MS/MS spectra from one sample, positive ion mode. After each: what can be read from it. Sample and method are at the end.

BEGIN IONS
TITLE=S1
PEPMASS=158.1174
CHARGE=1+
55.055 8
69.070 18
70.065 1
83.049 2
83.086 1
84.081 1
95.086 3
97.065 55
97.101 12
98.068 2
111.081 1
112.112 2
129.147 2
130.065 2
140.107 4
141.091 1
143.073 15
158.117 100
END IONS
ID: Ion formula C8H16NO2+; adduct and structure open. Confidence 1.00. It comes off at 1.8 min.
Fragment ions: m/z 55.055 C4H7+ (C4H9NO2 lost) | m/z 69.070 C5H9+ (C3H7NO2 lost) | m/z 95.086 C7H11+ (CH5NO2 lost) | m/z 97.065 C6H9O+ (C2H7NO lost) | m/z 97.101 C7H13+ (CH3NO2 lost) | m/z 112.112 C7H14N+ (CH2O2 lost) | m/z 140.107 C8H14NO+ (H2O lost) | m/z 158.117 C8H16NO2+ (precursor)

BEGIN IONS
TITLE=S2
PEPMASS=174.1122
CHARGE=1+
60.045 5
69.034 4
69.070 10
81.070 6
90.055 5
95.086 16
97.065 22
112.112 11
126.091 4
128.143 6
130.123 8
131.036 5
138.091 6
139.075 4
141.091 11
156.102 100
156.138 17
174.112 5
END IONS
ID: Ion formula C8H16NO3+; adduct and structure open. Confidence 0.94. It comes off at 1.8 min.
Fragment ions: m/z 60.045 C2H6NO+ (C6H10O2 lost) | m/z 69.034 C4H5O+ (C4H11NO2 lost) | m/z 69.070 C5H9+ (C3H7NO3 lost) | m/z 81.070 C6H9+ (C2H7NO3 lost) | m/z 90.055 C3H8NO2+ (C5H8O lost) | m/z 95.086 C7H11+ (CH5NO3 lost) | m/z 97.065 C6H9O+ (C2H7NO2 lost) | m/z 112.112 C7H14N+ (CH2O3 lost) | m/z 126.091 C7H12NO+ (CH4O2 lost) | m/z 130.123 C7H16NO+ (CO2 lost) | m/z 138.091 C8H12NO+ (2 H2O lost) | m/z 139.075 C8H11O2+ (H2O + NH3 lost) | m/z 156.102 C8H14NO2+ (H2O lost) | m/z 174.112 C8H16NO3+ (precursor)

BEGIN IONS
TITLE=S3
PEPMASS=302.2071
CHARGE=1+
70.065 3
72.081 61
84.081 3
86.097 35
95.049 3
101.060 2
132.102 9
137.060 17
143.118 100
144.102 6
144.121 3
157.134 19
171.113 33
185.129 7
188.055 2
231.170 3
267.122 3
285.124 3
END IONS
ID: Ion C14H28N3O4+, likely [M+H]+ of C14H27N3O4; structure open. Confidence 0.97. It comes off at 1.8 min.
Chance of each structure for C14H27N3O4 [M+H]+: Ala-Val-Ile, CCC(C)C(NC(=O)C(NC(=O)C(C)N)C(C)C)C(=O)O (0.17) | Ala-Val-Leu, CC(C)CC(NC(=O)C(NC(=O)C(C)N)C(C)C)C(=O)O (0.12) | other (0.71)
Fragment ions: m/z 72.081 C4H10N+ | m/z 86.097 C5H12N+ | m/z 132.102 C6H14NO2+ (C8H14N2O2 lost) | m/z 137.060 C8H9O2+ (C6H19N3O2 lost) | m/z 143.118 C7H15N2O+ (C7H13NO3 lost) | m/z 144.102 C7H14NO2+ (C7H14N2O2 lost) | m/z 157.134 C8H17N2O+ (C6H11NO3 lost) | m/z 171.113 C8H15N2O2+ (C6H13NO2 lost) | m/z 185.129 C9H17N2O2+ (C5H11NO2 lost)

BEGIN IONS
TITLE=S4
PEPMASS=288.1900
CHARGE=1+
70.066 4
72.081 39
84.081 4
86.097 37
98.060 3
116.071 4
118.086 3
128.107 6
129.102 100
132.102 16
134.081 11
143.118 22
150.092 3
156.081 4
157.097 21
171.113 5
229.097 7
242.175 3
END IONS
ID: Ion C13H26N3O4+, likely [M+H]+ of C13H25N3O4; structure open. Confidence 0.96. It comes off at 1.8 min.
Chance of each structure for C13H25N3O4 [M+H]+: Gly-Val-Leu, CC(C)CC(NC(=O)C(NC(=O)CN)C(C)C)C(=O)O (0.32) | Gly-Val-Ile, CCC(C)C(NC(=O)C(NC(=O)CN)C(C)C)C(=O)O (0.07) | other (0.61)
Fragment ions: m/z 70.066 C4H8N+ | m/z 72.081 C4H10N+ | m/z 84.081 C5H10N+ | m/z 86.097 C5H12N+ | m/z 128.107 C7H14NO+ (C6H12N2O3 lost) | m/z 129.102 C6H13N2O+ (C7H13NO3 lost) | m/z 132.102 C6H14NO2+ (C7H12N2O2 lost) | m/z 134.081 C5H12NO3+ (C8H14N2O lost) | m/z 143.118 C7H15N2O+ (C6H11NO3 lost) | m/z 157.097 C7H13N2O2+ (C6H13NO2 lost) | m/z 171.113 C8H15N2O2+ (C5H11NO2 lost)

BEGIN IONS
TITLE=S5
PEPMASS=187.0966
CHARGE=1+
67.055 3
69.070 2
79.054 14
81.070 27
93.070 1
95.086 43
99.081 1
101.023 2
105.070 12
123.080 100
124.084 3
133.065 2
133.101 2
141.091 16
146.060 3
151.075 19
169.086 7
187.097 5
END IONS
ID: Ion formula C9H15O4+; adduct and structure open. Confidence 1.00. It comes off at 2.0 min.
Fragment ions: m/z 79.054 C6H7+ (C3H8O4 lost) | m/z 81.070 C6H9+ (C3H6O4 lost) | m/z 95.086 C7H11+ (C2H4O4 lost) | m/z 105.070 C8H9+ (CH6O4 lost) | m/z 123.080 C8H11O+ (CH2O2 + H2O lost) | m/z 141.091 C8H13O2+ (CH2O2 lost) | m/z 151.075 C9H11O2+ (2 H2O lost) | m/z 169.086 C9H13O3+ (H2O lost) | m/z 187.097 C9H15O4+ (precursor)

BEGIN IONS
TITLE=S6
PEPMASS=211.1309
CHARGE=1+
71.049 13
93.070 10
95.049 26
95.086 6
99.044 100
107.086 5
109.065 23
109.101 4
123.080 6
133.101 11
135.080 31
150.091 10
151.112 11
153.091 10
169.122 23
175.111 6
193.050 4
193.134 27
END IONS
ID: Ion formula C12H19O3+; adduct and structure open. Confidence 1.00. It comes off at 1.8 min.
Fragment ions: m/z 71.049 C4H7O+ (C8H12O2 lost) | m/z 93.070 C7H9+ (C5H10O3 lost) | m/z 95.049 C6H7O+ (C6H12O2 lost) | m/z 95.086 C7H11+ (C5H8O3 lost) | m/z 99.044 C5H7O2+ (C7H12O lost) | m/z 107.086 C8H11+ (C4H8O3 lost) | m/z 109.065 C7H9O+ (C5H10O2 lost) | m/z 123.080 C8H11O+ (C4H8O2 lost) | m/z 133.101 C10H13+ (C2H6O3 lost) | m/z 135.080 C9H11O+ (C3H8O2 lost) | m/z 151.112 C10H15O+ (C2H4O2 lost) | m/z 153.091 C9H13O2+ (C3H6O lost) | m/z 169.122 C10H17O2+ (C2H2O lost) | m/z 175.111 C12H15O+ (2 H2O lost)

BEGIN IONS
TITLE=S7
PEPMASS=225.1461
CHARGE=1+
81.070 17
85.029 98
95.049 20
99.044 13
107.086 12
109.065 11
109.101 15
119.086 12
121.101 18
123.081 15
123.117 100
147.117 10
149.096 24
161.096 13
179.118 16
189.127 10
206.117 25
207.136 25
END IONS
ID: Ion C13H21O3+, likely [M+H]+ of C13H20O3; structure open. Confidence 0.90. It comes off at 1.9 min.
Fragment ions: m/z 81.070 C6H9+ (C7H12O3 lost) | m/z 85.029 C4H5O2+ (C9H16O lost) | m/z 95.049 C6H7O+ (C7H14O2 lost) | m/z 99.044 C5H7O2+ (C8H14O lost) | m/z 107.086 C8H11+ (C5H10O3 lost) | m/z 109.065 C7H9O+ (C6H12O2 lost) | m/z 109.101 C8H13+ (C5H8O3 lost) | m/z 119.086 C9H11+ (C4H10O3 lost) | m/z 123.081 C8H11O+ (C5H10O2 lost) | m/z 123.117 C9H15+ (C4H6O3 lost) | m/z 147.117 C11H15+ (C2H6O3 lost) | m/z 149.096 C10H13O+ (C3H8O2 lost) | m/z 161.096 C11H13O+ (C2H8O2 lost) | m/z 189.127 C13H17O+ (2 H2O lost)

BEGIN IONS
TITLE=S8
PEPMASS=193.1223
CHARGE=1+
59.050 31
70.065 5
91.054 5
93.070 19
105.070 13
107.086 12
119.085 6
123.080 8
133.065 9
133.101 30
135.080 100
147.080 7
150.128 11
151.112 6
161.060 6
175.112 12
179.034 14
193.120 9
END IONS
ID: Ion formula C12H17O2+; adduct and structure open. Confidence 1.00. It comes off at 1.8 min.
Fragment ions: m/z 59.050 C3H7O+ (C9H10O lost) | m/z 91.054 C7H7+ (C5H10O2 lost) | m/z 93.070 C7H9+ (C5H8O2 lost) | m/z 105.070 C8H9+ (C4H8O2 lost) | m/z 107.086 C8H11+ (C4H6O2 lost) | m/z 119.085 C9H11+ (C3H6O2 lost) | m/z 123.080 C8H11O+ (C4H6O lost) | m/z 133.065 C9H9O+ (C3H8O lost) | m/z 133.101 C10H13+ (C2H4O2 lost) | m/z 135.080 C9H11O+ (C3H6O lost) | m/z 147.080 C10H11O+ (C2H6O lost) | m/z 151.112 C10H15O+ (C2H2O lost) | m/z 175.112 C12H15O+ (H2O lost) | m/z 193.120 C12H17O2+ (precursor)

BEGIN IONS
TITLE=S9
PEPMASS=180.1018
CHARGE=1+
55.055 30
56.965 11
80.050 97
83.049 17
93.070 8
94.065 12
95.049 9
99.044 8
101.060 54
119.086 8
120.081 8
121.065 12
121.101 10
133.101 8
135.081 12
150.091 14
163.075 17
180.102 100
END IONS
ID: Ion formula C10H14NO2+; adduct and structure open. Confidence 0.99. It comes off at 1.9 min.
Fragment ions: m/z 55.055 C4H7+ (C6H7NO2 lost) | m/z 80.050 C5H6N+ (C5H8O2 lost) | m/z 83.049 C5H7O+ (C5H7NO lost) | m/z 93.070 C7H9+ (C3H5NO2 lost) | m/z 94.065 C6H8N+ (C4H6O2 lost) | m/z 95.049 C6H7O+ (C4H7NO lost) | m/z 99.044 C5H7O2+ (C5H7N lost) | m/z 101.060 C5H9O2+ (C5H5N lost) | m/z 119.086 C9H11+ (CH3NO2 lost) | m/z 120.081 C8H10N+ (C2H4O2 lost) | m/z 121.065 C8H9O+ (C2H5NO lost) | m/z 135.081 C9H11O+ (CH3NO lost) | m/z 150.091 C9H12NO+ (CH2O lost) | m/z 163.075 C10H11O2+ (NH3 lost) | m/z 180.102 C10H14NO2+ (precursor)

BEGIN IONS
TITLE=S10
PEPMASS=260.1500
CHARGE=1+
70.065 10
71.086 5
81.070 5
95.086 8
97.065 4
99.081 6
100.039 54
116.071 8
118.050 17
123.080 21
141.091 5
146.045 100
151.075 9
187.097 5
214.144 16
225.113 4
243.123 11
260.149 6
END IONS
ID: Ion C12H22NO5+, likely [M+H]+ of C12H21NO5; structure open. Likely class: Carboxylic acids and derivatives. Confidence 0.94. It comes off at 2.0 min.
Fragment ions: m/z 70.065 C4H8N+ (C8H14O5 lost) | m/z 71.086 C5H11+ (C7H11NO5 lost) | m/z 81.070 C6H9+ (C6H13NO5 lost) | m/z 95.086 C7H11+ (C5H11NO5 lost) | m/z 99.081 C6H11O+ (C6H11NO4 lost) | m/z 100.039 C4H6NO2+ (C8H16O3 lost) | m/z 116.071 C5H10NO2+ (C7H12O3 lost) | m/z 118.050 C4H8NO3+ (C8H14O2 lost) | m/z 123.080 C8H11O+ (C4H11NO4 lost) | m/z 141.091 C8H13O2+ (C4H9NO3 lost) | m/z 146.045 C5H8NO4+ (C7H14O lost) | m/z 151.075 C9H11O2+ (C3H11NO3 lost) | m/z 187.097 C9H15O4+ (C3H7NO lost) | m/z 214.144 C11H20NO3+ (CH2O2 lost) | m/z 225.113 C12H17O4+ (H2O + NH3 lost) | m/z 243.123 C12H19O5+ (NH3 lost) | m/z 260.149 C12H22NO5+ (precursor)

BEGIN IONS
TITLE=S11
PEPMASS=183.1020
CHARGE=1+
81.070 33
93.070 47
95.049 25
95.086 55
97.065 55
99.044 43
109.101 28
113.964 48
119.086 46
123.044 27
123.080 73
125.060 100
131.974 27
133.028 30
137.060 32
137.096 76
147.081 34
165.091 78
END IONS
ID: Ion formula C10H15O3+; adduct and structure open. Confidence 1.00. It comes off at 2.0 min.
Fragment ions: m/z 81.070 C6H9+ (C4H6O3 lost) | m/z 93.070 C7H9+ (C3H6O3 lost) | m/z 95.049 C6H7O+ (C4H8O2 lost) | m/z 95.086 C7H11+ (C3H4O3 lost) | m/z 97.065 C6H9O+ (C4H6O2 lost) | m/z 99.044 C5H7O2+ (C5H8O lost) | m/z 109.101 C8H13+ (C2H2O3 lost) | m/z 119.086 C9H11+ (CH2O2 + H2O lost) | m/z 123.044 C7H7O2+ (C3H8O lost) | m/z 123.080 C8H11O+ (C2H4O2 lost) | m/z 125.060 C7H9O2+ (C3H6O lost) | m/z 137.060 C8H9O2+ (C2H6O lost) | m/z 137.096 C9H13O+ (CH2O2 lost) | m/z 147.081 C10H11O+ (2 H2O lost) | m/z 165.091 C10H13O2+ (H2O lost)

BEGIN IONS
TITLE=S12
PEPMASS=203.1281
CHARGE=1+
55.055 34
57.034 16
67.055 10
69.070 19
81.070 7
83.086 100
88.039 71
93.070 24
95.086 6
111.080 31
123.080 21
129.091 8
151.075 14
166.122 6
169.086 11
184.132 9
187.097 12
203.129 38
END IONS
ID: Ion formula C10H19O4+; adduct and structure open. Confidence 1.00. It comes off at 1.8 min.
Fragment ions: m/z 55.055 C4H7+ (C6H12O4 lost) | m/z 57.034 C3H5O+ (C7H14O3 lost) | m/z 67.055 C5H7+ (C5H12O4 lost) | m/z 69.070 C5H9+ (C5H10O4 lost) | m/z 81.070 C6H9+ (C4H10O4 lost) | m/z 83.086 C6H11+ (C4H8O4 lost) | m/z 93.070 C7H9+ (C3H10O4 lost) | m/z 95.086 C7H11+ (C3H8O4 lost) | m/z 111.080 C7H11O+ (C3H8O3 lost) | m/z 123.080 C8H11O+ (C2H8O3 lost) | m/z 129.091 C7H13O2+ (C3H6O2 lost) | m/z 151.075 C9H11O2+ (CH8O2 lost) | m/z 169.086 C9H13O3+ (CH6O lost) | m/z 187.097 C9H15O4+ (CH4 lost) | m/z 203.129 C10H19O4+ (precursor)

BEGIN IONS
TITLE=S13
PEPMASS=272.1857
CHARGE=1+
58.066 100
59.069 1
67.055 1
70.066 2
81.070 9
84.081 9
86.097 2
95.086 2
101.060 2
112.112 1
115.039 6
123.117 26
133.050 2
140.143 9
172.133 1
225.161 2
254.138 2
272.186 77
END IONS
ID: Ion C14H26NO4+, likely [M+H]+ of C14H25NO4; structure open. Confidence 0.97. It comes off at 1.9 min.
Chance of each structure for C14H25NO4 [M+H]+: COC(=O)CCC(=O)OC1CC(C)(C)NC(C)(C)C1 (0.25) | CC1(C)CC(OC(=O)CCCC(=O)O)CC(C)(C)N1 (0.23) | CC(CC(=O)OC1CC(C)(C)NC(C)(C)C1)C(=O)O (0.04) | other (0.48)
Fragment ions: m/z 58.066 C3H8N+ | m/z 81.070 C6H9+ (C8H17NO4 lost) | m/z 84.081 C5H10N+ (C9H16O4 lost) | m/z 115.039 C5H7O3+ (C9H19NO lost) | m/z 123.117 C9H15+ (C5H11NO4 lost) | m/z 140.143 C9H18N+ (C5H8O4 lost) | m/z 272.186 C14H26NO4+ (precursor)

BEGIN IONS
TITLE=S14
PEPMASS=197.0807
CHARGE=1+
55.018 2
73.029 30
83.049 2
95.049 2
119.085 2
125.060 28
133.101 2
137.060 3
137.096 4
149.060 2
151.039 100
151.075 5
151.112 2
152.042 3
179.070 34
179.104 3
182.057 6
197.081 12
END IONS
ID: Ion formula C10H13O4+; adduct and structure open. Confidence 1.00. It comes off at 1.8 min.
Fragment ions: m/z 73.029 C3H5O2+ (C7H8O2 lost) | m/z 125.060 C7H9O2+ (C3H4O2 lost) | m/z 151.039 C8H7O3+ (C2H6O lost) | m/z 151.075 C9H11O2+ (CH2O2 lost) | m/z 179.070 C10H11O3+ (H2O lost) | m/z 197.081 C10H13O4+ (precursor)

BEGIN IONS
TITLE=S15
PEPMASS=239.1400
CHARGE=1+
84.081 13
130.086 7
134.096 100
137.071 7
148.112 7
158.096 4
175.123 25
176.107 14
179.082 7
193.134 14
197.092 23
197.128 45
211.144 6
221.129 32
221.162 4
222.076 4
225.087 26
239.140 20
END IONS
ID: Ion C12H19N2O3+, likely [M+H]+ of C12H18N2O3; structure open. Confidence 0.94. It comes off at 1.9 min.
Chance of each structure for C12H18N2O3 [M+H]+: CC(=O)NC(CCCCn1cccc1)C(=O)O (in silico) (0.13) | CC(=O)c1cccn1CCCCC(N)C(=O)O (in silico) (0.06) | other (0.81)
Fragment ions: m/z 84.081 C5H10N+ (C7H9NO3 lost) | m/z 130.086 C6H12NO2+ (C6H7NO lost) | m/z 134.096 C9H12N+ (C3H7NO3 lost) | m/z 137.071 C7H9N2O+ (C5H10O2 lost) | m/z 148.112 C10H14N+ (C2H5NO3 lost) | m/z 158.096 C11H12N+ (CH7NO3 lost) | m/z 175.123 C11H15N2+ (CH2O2 + H2O lost) | m/z 176.107 C11H14NO+ (CH5NO2 lost) | m/z 179.082 C9H11N2O2+ (C3H8O lost) | m/z 193.134 C11H17N2O+ (CH2O2 lost) | m/z 197.092 C9H13N2O3+ (C3H6 lost) | m/z 197.128 C10H17N2O2+ (C2H2O lost) | m/z 211.144 C11H19N2O2+ (CO lost) | m/z 221.129 C12H17N2O2+ (H2O lost) | m/z 239.140 C12H19N2O3+ (precursor)

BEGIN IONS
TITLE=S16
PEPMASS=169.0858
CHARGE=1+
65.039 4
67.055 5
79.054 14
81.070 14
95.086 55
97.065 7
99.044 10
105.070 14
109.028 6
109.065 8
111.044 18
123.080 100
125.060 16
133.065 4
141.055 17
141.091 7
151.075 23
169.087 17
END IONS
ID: Ion formula C9H13O3+; adduct and structure open. Confidence 1.00. It comes off at 1.8 min.
Fragment ions: m/z 67.055 C5H7+ (C4H6O3 lost) | m/z 79.054 C6H7+ (C3H6O3 lost) | m/z 81.070 C6H9+ (C3H4O3 lost) | m/z 95.086 C7H11+ (C2H2O3 lost) | m/z 97.065 C6H9O+ (C3H4O2 lost) | m/z 99.044 C5H7O2+ (C4H6O lost) | m/z 105.070 C8H9+ (CH2O2 + H2O lost) | m/z 109.028 C6H5O2+ (C3H8O lost) | m/z 109.065 C7H9O+ (C2H4O2 lost) | m/z 111.044 C6H7O2+ (C3H6O lost) | m/z 123.080 C8H11O+ (CH2O2 lost) | m/z 125.060 C7H9O2+ (C2H4O lost) | m/z 133.065 C9H9O+ (2 H2O lost) | m/z 141.055 C7H9O3+ (C2H4 lost) | m/z 141.091 C8H13O2+ (CO lost) | m/z 151.075 C9H11O2+ (H2O lost) | m/z 169.087 C9H13O3+ (precursor)

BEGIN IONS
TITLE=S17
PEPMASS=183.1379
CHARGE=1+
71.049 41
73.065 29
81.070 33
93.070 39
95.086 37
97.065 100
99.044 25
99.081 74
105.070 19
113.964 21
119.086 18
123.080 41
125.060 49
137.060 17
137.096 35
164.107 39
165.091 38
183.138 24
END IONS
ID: Ion formula C11H19O2+; adduct and structure open. Confidence 1.00. It comes off at 1.9 min.
Fragment ions: m/z 71.049 C4H7O+ (C7H12O lost) | m/z 73.065 C4H9O+ (C7H10O lost) | m/z 81.070 C6H9+ (C5H10O2 lost) | m/z 93.070 C7H9+ (C4H10O2 lost) | m/z 95.086 C7H11+ (C4H8O2 lost) | m/z 97.065 C6H9O+ (C5H10O lost) | m/z 99.044 C5H7O2+ (C6H12 lost) | m/z 99.081 C6H11O+ (C5H8O lost) | m/z 105.070 C8H9+ (C3H10O2 lost) | m/z 119.086 C9H11+ (C2H8O2 lost) | m/z 123.080 C8H11O+ (C3H8O lost) | m/z 125.060 C7H9O2+ (C4H10 lost) | m/z 137.096 C9H13O+ (C2H6O lost) | m/z 183.138 C11H19O2+ (precursor)

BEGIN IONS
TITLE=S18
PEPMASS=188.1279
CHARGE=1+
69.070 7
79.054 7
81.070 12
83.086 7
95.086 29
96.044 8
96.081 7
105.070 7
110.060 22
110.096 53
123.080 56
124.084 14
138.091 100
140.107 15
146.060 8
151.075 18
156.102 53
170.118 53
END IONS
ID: Ion C9H18NO3+, likely [M+H]+ of C9H17NO3; structure open. Confidence 0.76. It comes off at 1.8 min.
Fragment ions: m/z 69.070 C5H9+ (C4H9NO3 lost) | m/z 79.054 C6H7+ (C3H11NO3 lost) | m/z 81.070 C6H9+ (C3H9NO3 lost) | m/z 83.086 C6H11+ (C3H7NO3 lost) | m/z 95.086 C7H11+ (C2H7NO3 lost) | m/z 96.044 C5H6NO+ (C4H12O2 lost) | m/z 96.081 C6H10N+ (C3H8O3 lost) | m/z 105.070 C8H9+ (CH9NO3 lost) | m/z 110.060 C6H8NO+ (C3H10O2 lost) | m/z 110.096 C7H12N+ (C2H6O3 lost) | m/z 123.080 C8H11O+ (CH7NO2 lost) | m/z 138.091 C8H12NO+ (CH6O2 lost) | m/z 140.107 C8H14NO+ (CH4O2 lost) | m/z 156.102 C8H14NO2+ (CH4O lost) | m/z 170.118 C9H16NO2+ (H2O lost)

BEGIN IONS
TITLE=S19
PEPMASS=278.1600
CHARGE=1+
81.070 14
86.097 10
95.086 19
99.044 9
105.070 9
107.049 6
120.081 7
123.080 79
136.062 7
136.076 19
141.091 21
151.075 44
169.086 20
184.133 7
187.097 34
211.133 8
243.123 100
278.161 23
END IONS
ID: Best ion formula, uncertain: C12H24NO6+. Another ion of the same compound would help confirm this. Confidence 0.86. It comes off at 2.0 min.
Fragment ions: m/z 81.070 C6H9+ (C6H15NO6 lost) | m/z 86.097 C5H12N+ (C7H12O6 lost) | m/z 95.086 C7H11+ (C5H13NO6 lost) | m/z 99.044 C5H7O2+ (C7H17NO4 lost) | m/z 105.070 C8H9+ (C4H15NO6 lost) | m/z 107.049 C7H7O+ (C5H17NO5 lost) | m/z 120.081 C8H10N+ (C4H14O6 lost) | m/z 123.080 C8H11O+ (C4H13NO5 lost) | m/z 136.076 C8H10NO+ (C4H14O5 lost) | m/z 141.091 C8H13O2+ (C4H11NO4 lost) | m/z 151.075 C9H11O2+ (C3H13NO4 lost) | m/z 169.086 C9H13O3+ (C3H11NO3 lost) | m/z 184.133 C10H18NO2+ (C2H6O4 lost) | m/z 187.097 C9H15O4+ (C3H9NO2 lost) | m/z 243.123 C12H19O5+ (H2O + NH3 lost) | m/z 278.161 C12H24NO6+ (precursor)

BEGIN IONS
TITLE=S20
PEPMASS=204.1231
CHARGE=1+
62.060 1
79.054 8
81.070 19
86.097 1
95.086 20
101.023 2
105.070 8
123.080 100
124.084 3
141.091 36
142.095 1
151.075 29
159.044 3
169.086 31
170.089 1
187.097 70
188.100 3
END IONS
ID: Ion formula C9H18NO4+; adduct and structure open. Confidence 1.00. It comes off at 2.0 min.
Fragment ions: m/z 79.054 C6H7+ (C3H11NO4 lost) | m/z 81.070 C6H9+ (C3H9NO4 lost) | m/z 95.086 C7H11+ (C2H7NO4 lost) | m/z 105.070 C8H9+ (CH9NO4 lost) | m/z 123.080 C8H11O+ (CH7NO3 lost) | m/z 141.091 C8H13O2+ (CH5NO2 lost) | m/z 151.075 C9H11O2+ (2 H2O + NH3 lost) | m/z 169.086 C9H13O3+ (H2O + NH3 lost) | m/z 187.097 C9H15O4+ (NH3 lost)

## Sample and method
Sample origin: Homo sapiens
Mass spectrometer: Q Exactive
Run details: extract: ethanol-water (9:1); material: feces; clinical group: healthy; method: C18 positive ESI, Q Exactive
Dataset: Amerindians UrbanizationGradient
Accession: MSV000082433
